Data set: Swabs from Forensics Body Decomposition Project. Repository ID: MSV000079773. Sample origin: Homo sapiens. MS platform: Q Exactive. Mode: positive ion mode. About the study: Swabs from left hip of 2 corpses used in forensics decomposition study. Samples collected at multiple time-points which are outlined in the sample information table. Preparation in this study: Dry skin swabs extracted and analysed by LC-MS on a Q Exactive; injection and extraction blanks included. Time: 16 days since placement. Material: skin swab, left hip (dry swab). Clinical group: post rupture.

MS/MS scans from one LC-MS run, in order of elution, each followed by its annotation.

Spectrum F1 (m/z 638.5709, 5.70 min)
81.0704 (25)[C6H9+] 83.0860 (25)[C6H11+] 95.0859 (31)[C7H11+] 97.1015 (19)[C7H13+] 103.0393 (10)[C4H7O3+] 109.1014 (17)[C8H13+] 121.1012 (18)[C9H13+] 135.1167 (17)[C10H15+] 265.2520 (12)[C18H33O+] 283.2627 (100)[C18H35O2+] 339.2887 (62)[C21H39O3+] 340.2921 (17) 603.5339 (77)[C39H71O4+] 604.5372 (43)
Annotation: Level 3: DG 18:1_18:1 | C39H72O5 | [M+NH4]+.

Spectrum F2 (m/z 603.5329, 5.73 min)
79.0547 (14)[C6H7+] 81.0704 (50)[C6H9+] 83.0860 (44)[C6H11+] 93.0703 (23)[C7H9+] 95.0859 (62)[C7H11+] 97.1015 (31)[C7H13+] 107.0858 (16)[C8H11+] 109.1014 (31)[C8H13+] 111.1170 (14)[C8H15+] 121.1012 (34)[C9H13+] 135.1167 (30)[C10H15+] 149.1323 (12)[C11H17+] 265.2522 (21)[C18H33O+] 603.5339 (100)[precursor]
Annotation: Composition C39H71O4+; not identified further. Estimated probability 1.00.

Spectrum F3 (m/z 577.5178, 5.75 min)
81.0704 (54)[C6H9+] 83.0860 (49)[C6H11+] 85.1017 (29)[C6H13+] 93.0703 (14)[C7H9+] 95.0859 (71)[C7H11+] 97.1015 (31)[C7H13+] 109.1014 (41)[C8H13+] 121.1013 (21)[C9H13+] 123.1169 (15)[C9H15+] 135.1168 (17)[C10H15+] 265.2523 (12)[C18H33O+] 283.2627 (41)[C18H35O2+] 309.2783 (59)[C20H37O2+] 577.5183 (100)[precursor]
Annotation: Composition C37H69O4+; not identified further. Likely class: Glycerolipids. Estimated probability 1.00.

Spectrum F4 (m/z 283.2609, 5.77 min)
81.0705 (3)[C6H9+] 83.0869 (3) 85.1017 (3)[C6H13+] 93.0704 (1)[C7H9+] 95.0860 (4)[C7H11+] 97.1016 (2)[C7H13+] 107.0871 (1) 109.1014 (2)[C8H13+] 111.1183 (1) 121.1013 (1)[C9H13+] 123.1170 (1)[C9H15+] 135.1167 (1)[C10H15+] 247.2415 (1)[C18H31+] 283.2628 (100)[precursor]
Annotation: Composition C18H35O2+; not identified further. Possibly formed in the source. Estimated probability 1.00. Co-elutes with F1, which gives this ion as a fragment: possibly formed in the source.

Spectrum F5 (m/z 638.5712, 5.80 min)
81.0704 (24)[C6H9+] 83.0860 (23)[C6H11+] 95.0859 (30)[C7H11+] 97.1015 (18)[C7H13+] 109.1014 (17)[C8H13+] 121.1013 (17)[C9H13+] 135.1167 (16)[C10H15+] 265.2522 (11)[C18H33O+] 283.2627 (42)[C18H35O2+] 295.2627 (22)[C19H35O2+] 339.2888 (71)[C21H39O3+] 340.2921 (19) 603.5340 (100)[C39H71O4+] 604.5373 (54)
Annotation: Level 3: DG 18:1_18:1 | C39H72O5 | [M+NH4]+.

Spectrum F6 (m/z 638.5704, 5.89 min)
81.0704 (19)[C6H9+] 83.0860 (16)[C6H11+] 95.0859 (23)[C7H11+] 97.1016 (15)[C7H13+] 109.1014 (13)[C8H13+] 121.1013 (15)[C9H13+] 135.1168 (13)[C10H15+] 283.2628 (15)[C18H35O2+] 297.2783 (24)[C19H37O2+] 311.2939 (16)[C20H39O2+] 339.2889 (68)[C21H39O3+] 340.2920 (18) 603.5341 (100)[C39H71O4+] 604.5374 (55)
Annotation: Head-group and chain ions give diacylglycerol: DG 18:1_18:1, C39H72O5, [M+NH4]+. Double-bond positions are not determined.

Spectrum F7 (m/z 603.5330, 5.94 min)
79.0548 (11)[C6H7+] 81.0704 (45)[C6H9+] 83.0860 (39)[C6H11+] 93.0703 (16)[C7H9+] 95.0859 (56)[C7H11+] 97.1015 (31)[C7H13+] 107.0858 (13)[C8H11+] 109.1014 (32)[C8H13+] 111.1170 (12)[C8H15+] 121.1013 (30)[C9H13+] 123.1169 (10)[C9H15+] 135.1167 (27)[C10H15+] 265.2521 (20)[C18H33O+] 603.5340 (100)[precursor]
Annotation: Composition C39H71O4+; not identified further. Estimated probability 0.96.

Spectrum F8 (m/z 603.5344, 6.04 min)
79.0548 (14)[C6H7+] 81.0704 (59)[C6H9+] 83.0861 (44)[C6H11+] 93.0703 (20)[C7H9+] 95.0859 (74)[C7H11+] 97.1016 (33)[C7H13+] 98.9846 (22) 107.0858 (15)[C8H11+] 109.1015 (41)[C8H13+] 121.1013 (31)[C9H13+] 123.1169 (15)[C9H15+] 135.1168 (25)[C10H15+] 265.2523 (17)[C18H33O+] 603.5342 (100)[precursor]
Annotation: Composition C39H71O4+; not identified further. Estimated probability 0.96.

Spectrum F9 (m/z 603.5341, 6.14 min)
79.0548 (13)[C6H7+] 81.0704 (57)[C6H9+] 83.0861 (49)[C6H11+] 93.0704 (23)[C7H9+] 95.0860 (67)[C7H11+] 97.1016 (38)[C7H13+] 98.9846 (25) 107.0858 (15)[C8H11+] 109.1014 (36)[C8H13+] 111.1171 (14)[C8H15+] 121.1013 (34)[C9H13+] 135.1168 (28)[C10H15+] 265.2523 (19)[C18H33O+] 603.5343 (100)[precursor]
Annotation: Composition C39H71O4+; not identified further. Likely class: Glycerolipids. Estimated probability 1.00.

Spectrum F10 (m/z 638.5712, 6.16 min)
81.0704 (14)[C6H9+] 83.0861 (13)[C6H11+] 93.0703 (5)[C7H9+] 95.0859 (17)[C7H11+] 97.1016 (11)[C7H13+] 107.0858 (5)[C8H11+] 109.1014 (10)[C8H13+] 121.1013 (10)[C9H13+] 135.1168 (9)[C10H15+] 265.2523 (6)[C18H33O+] 339.2891 (100)[C21H39O3+] 340.2923 (27) 603.5342 (29)[C39H71O4+] 604.5377 (16)
Annotation: Lipid: DG 18:1_18:1 (C39H72O5, [M+NH4]+).

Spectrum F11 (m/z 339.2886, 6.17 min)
81.0704 (27)[C6H9+] 83.0861 (35)[C6H11+] 93.0703 (11)[C7H9+] 95.0859 (32)[C7H11+] 97.1016 (25)[C7H13+] 107.0858 (10)[C8H11+] 109.1014 (18)[C8H13+] 111.1170 (10)[C8H15+] 121.1013 (19)[C9H13+] 135.1168 (17)[C10H15+] 149.1324 (9)[C11H17+] 265.2522 (8)[C18H33O+] 284.2944 (16) 339.2890 (100)[precursor]
Annotation: Composition C21H39O3+; not identified further. Possibly formed in the source. Estimated probability 1.00.

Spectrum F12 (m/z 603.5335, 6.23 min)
79.0548 (13)[C6H7+] 81.0704 (51)[C6H9+] 83.0860 (45)[C6H11+] 93.0703 (20)[C7H9+] 95.0859 (64)[C7H11+] 97.1015 (35)[C7H13+] 107.0858 (15)[C8H11+] 109.1014 (34)[C8H13+] 111.1170 (14)[C8H15+] 121.1013 (35)[C9H13+] 135.1168 (32)[C10H15+] 149.1324 (13)[C11H17+] 265.2522 (21)[C18H33O+] 603.5342 (100)[precursor]
Annotation: Composition C39H71O4+; not identified further. Estimated probability 1.00.

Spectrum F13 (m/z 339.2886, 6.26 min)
79.0548 (5)[C6H7+] 81.0705 (23)[C6H9+] 83.0861 (28)[C6H11+] 93.0703 (9)[C7H9+] 95.0860 (26)[C7H11+] 97.1016 (21)[C7H13+] 107.0859 (8)[C8H11+] 109.1015 (15)[C8H13+] 111.1170 (6)[C8H15+] 121.1013 (16)[C9H13+] 135.1168 (13)[C10H15+] 149.1324 (6)[C11H17+] 265.2523 (7)[C18H33O+] 339.2891 (100)[precursor]
Annotation: Composition C21H39O3+; not identified further. Estimated probability 1.00.

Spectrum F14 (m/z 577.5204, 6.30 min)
81.0704 (53)[C6H9+] 83.0861 (41)[C6H11+] 85.1017 (22)[C6H13+] 93.0703 (12)[C7H9+] 95.0859 (63)[C7H11+] 97.1015 (28)[C7H13+] 109.1014 (37)[C8H13+] 121.1013 (20)[C9H13+] 123.1170 (13)[C9H15+] 135.1168 (19)[C10H15+] 239.2368 (11)[C16H31O+] 265.2524 (12)[C18H33O+] 311.2938 (17)[C20H39O2+] 577.5184 (100)[precursor]
Annotation: Composition C37H69O4+; not identified further. Estimated probability 1.00.

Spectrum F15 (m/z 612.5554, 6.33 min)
81.0704 (24)[C6H9+] 83.0861 (23)[C6H11+] 85.1017 (15)[C6H13+] 95.0859 (32)[C7H11+] 97.1016 (16)[C7H13+] 109.1014 (20)[C8H13+] 121.1012 (13)[C9H13+] 135.1167 (11)[C10H15+] 313.2731 (100)[C19H37O3+] 314.2766 (26) 339.2889 (97)[C21H39O3+] 340.2923 (25) 577.5179 (49)[C37H69O4+] 578.5217 (26)
Annotation: DG 16:0_18:1, C37H70O5, [M+NH4]+; diacylglycerol by its class-specific fragments. Double-bond positions are not determined.

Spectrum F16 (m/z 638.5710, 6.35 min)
81.0704 (15)[C6H9+] 83.0861 (16)[C6H11+] 93.0703 (5)[C7H9+] 95.0859 (18)[C7H11+] 97.1015 (12)[C7H13+] 109.1014 (10)[C8H13+] 121.1013 (12)[C9H13+] 135.1167 (11)[C10H15+] 149.1324 (5)[C11H17+] 265.2523 (6)[C18H33O+] 339.2889 (100)[C21H39O3+] 340.2922 (24) 603.5342 (23)[C39H71O4+] 604.5374 (12)
Annotation: Lipid: DG 18:1_18:1 (C39H72O5, [M+NH4]+). Chain lengths come from the fragments; sn-positions and double-bond positions are open.

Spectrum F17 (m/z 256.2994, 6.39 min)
89.0608 (1) 144.1745 (13)[C9H22N+] 145.1790 (1) 220.2163 (1) 239.1520 (1) 256.2995 (100)[precursor]
Annotation: Composition C17H38N+; not identified further. Estimated probability 0.99.

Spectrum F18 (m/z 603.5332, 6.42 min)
79.0548 (15)[C6H7+] 81.0704 (62)[C6H9+] 83.0861 (45)[C6H11+] 93.0703 (20)[C7H9+] 95.0859 (73)[C7H11+] 97.1016 (35)[C7H13+] 107.0858 (13)[C8H11+] 109.1014 (37)[C8H13+] 121.1013 (30)[C9H13+] 123.1169 (16)[C9H15+] 135.1168 (27)[C10H15+] 149.1345 (15) 265.2521 (15)[C18H33O+] 603.5339 (100)[precursor]
Annotation: Composition C39H71O4+; not identified further. Estimated probability 1.00.

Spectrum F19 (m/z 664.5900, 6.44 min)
81.0704 (74)[C6H9+] 83.0869 (45) 93.0704 (27)[C7H9+] 95.0859 (80)[C7H11+] 97.1015 (36)[C7H13+] 109.1014 (43)[C8H13+] 121.1013 (28)[C9H13+] 337.2731 (93)[C21H37O3+] 339.2891 (79)[C21H39O3+] 365.3047 (50)[C23H41O3+] 367.3202 (100)[C23H43O3+] 368.3239 (29) 629.5491 (67)[C41H73O4+] 630.5510 (32)
Annotation: Lipid: DG 38:3 (C41H74O5, [M+NH4]+). Sum composition; the individual chains are not resolved.

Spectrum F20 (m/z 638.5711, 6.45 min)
81.0704 (19)[C6H9+] 83.0861 (14)[C6H11+] 95.0859 (22)[C7H11+] 97.1016 (13)[C7H13+] 109.1014 (14)[C8H13+] 121.1013 (11)[C9H13+] 135.1168 (10)[C10H15+] 337.2734 (20)[C21H37O3+] 338.2768 (7) 339.2889 (100)[C21H39O3+] 340.2923 (27) 341.3043 (28)[C21H41O3+] 603.5330 (39)[C39H71O4+] 604.5364 (20)
Annotation: Head-group and chain ions give diacylglycerol: DG 18:1_18:1, C39H72O5, [M+NH4]+. Chain lengths come from the fragments; sn-positions and double-bond positions are open.

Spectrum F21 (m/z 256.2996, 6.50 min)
89.0608 (1) 144.1747 (13)[C9H22N+] 145.1799 (1) 186.2242 (1) 256.2995 (100)[precursor]
Annotation: Composition C17H38N+; not identified further. Estimated probability 1.00.

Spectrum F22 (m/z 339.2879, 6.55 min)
81.0705 (25)[C6H9+] 83.0861 (29)[C6H11+] 93.0713 (8) 95.0859 (32)[C7H11+] 97.1016 (22)[C7H13+] 107.0860 (10)[C8H11+] 109.1015 (22)[C8H13+] 111.1183 (6) 121.1028 (19) 123.1183 (7) 135.1186 (13) 149.1345 (8) 265.2568 (9) 339.2889 (100)[precursor]
Annotation: Composition C21H39O3+; not identified further. Possibly formed in the source. Estimated probability 0.95.

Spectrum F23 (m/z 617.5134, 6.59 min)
79.0548 (15)[C6H7+] 81.0704 (42)[C6H9+] 83.0860 (21)[C6H11+] 93.0703 (27)[C7H9+] 95.0859 (45)[C7H11+] 97.1015 (19)[C7H13+] 107.0858 (21)[C8H11+] 109.1015 (26)[C8H13+] 121.1028 (26) 135.1168 (23)[C10H15+] 261.2213 (17)[C18H29O+] 339.2888 (22)[C21H39O3+] 599.5029 (23)[C39H67O4+] 617.5133 (100)[precursor]
Annotation: Tentative composition C39H69O5+. Estimated probability 0.70.

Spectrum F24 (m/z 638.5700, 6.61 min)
81.0704 (11)[C6H9+] 83.0861 (13)[C6H11+] 93.0704 (7)[C7H9+] 95.0860 (16)[C7H11+] 97.1017 (10)[C7H13+] 109.1014 (8)[C8H13+] 121.1014 (10)[C9H13+] 135.1185 (9) 337.2728 (6)[C21H37O3+] 339.2890 (100)[C21H39O3+] 340.2922 (28) 341.3013 (8) 603.5338 (30)[C39H71O4+] 604.5368 (15)
Annotation: diacylglycerol; DG 18:1_18:1; C39H72O5; [M+NH4]+.

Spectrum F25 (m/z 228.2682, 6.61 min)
106.0413 (1) 116.1436 (22)[C7H18N+] 117.1469 (2) 147.0666 (2) 187.1003 (1) 188.1082 (2) 228.2684 (100)[precursor]
Annotation: Composition C15H34N+; not identified further. Estimated probability 0.96.

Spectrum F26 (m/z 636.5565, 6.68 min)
81.0704 (29)[C6H9+] 83.0861 (15)[C6H11+] 95.0860 (29)[C7H11+] 109.1014 (16)[C8H13+] 121.1014 (11)[C9H13+] 135.1168 (13)[C10H15+] 200.2371 (30)[C13H30N+] 201.2404 (21) 337.2733 (75)[C21H37O3+] 338.2768 (20) 339.2889 (100)[C21H39O3+] 340.2922 (21) 601.5182 (34)[C39H69O4+] 602.5219 (19)
Annotation: Composition C39H74NO5+; not identified further. Estimated probability 1.00.

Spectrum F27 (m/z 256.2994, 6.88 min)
144.1746 (13)[C9H22N+] 145.1781 (1) 186.2216 (1)[C12H28N+] 256.2996 (100)[precursor]
Annotation: Composition C17H38N+; not identified further. Estimated probability 1.00.

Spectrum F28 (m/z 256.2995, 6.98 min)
144.1746 (13)[C9H22N+] 145.1781 (1) 186.2217 (1)[C12H28N+] 256.2996 (100)[precursor]
Annotation: Composition C17H38N+; not identified further. Estimated probability 1.00.

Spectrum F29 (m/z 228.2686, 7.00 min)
116.1436 (23)[C7H18N+] 117.1469 (2) 228.2684 (100)[precursor]
Annotation: Composition C15H34N+; not identified further. Estimated probability 1.00.

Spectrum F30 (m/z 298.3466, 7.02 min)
89.0601 (1) 102.1281 (2)[C6H16N+] 186.2216 (21)[C12H28N+] 187.2251 (3) 214.2527 (1) 298.3466 (100)[precursor]
Annotation: Composition C20H44N+; not identified further. Estimated probability 0.97.

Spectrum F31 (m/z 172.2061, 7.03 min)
83.0861 (3)[C6H11+] 88.1126 (4)[C5H14N+] 89.0723 (1) 92.0373 (1) 111.0570 (1) 116.1436 (4)[C7H18N+] 128.1435 (16)[C8H18N+] 130.0612 (7) 130.1592 (3)[C8H20N+] 131.1626 (1) 132.0574 (1) 133.0635 (2) 134.0728 (1) 172.2059 (100)[precursor]
Annotation: Ion C11H26N+, likely [M+H]+ of C11H25N; structure open. Estimated probability 0.92.

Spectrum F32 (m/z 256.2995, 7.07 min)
144.1746 (12)[C9H22N+] 145.1780 (1) 186.2216 (1)[C12H28N+] 256.2995 (100)[precursor]
Annotation: Composition C17H38N+; not identified further. Estimated probability 1.00.

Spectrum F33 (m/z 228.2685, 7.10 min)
116.1436 (23)[C7H18N+] 117.1469 (2) 228.2684 (100)[precursor]
Annotation: Composition C15H34N+; not identified further. Estimated probability 1.00.
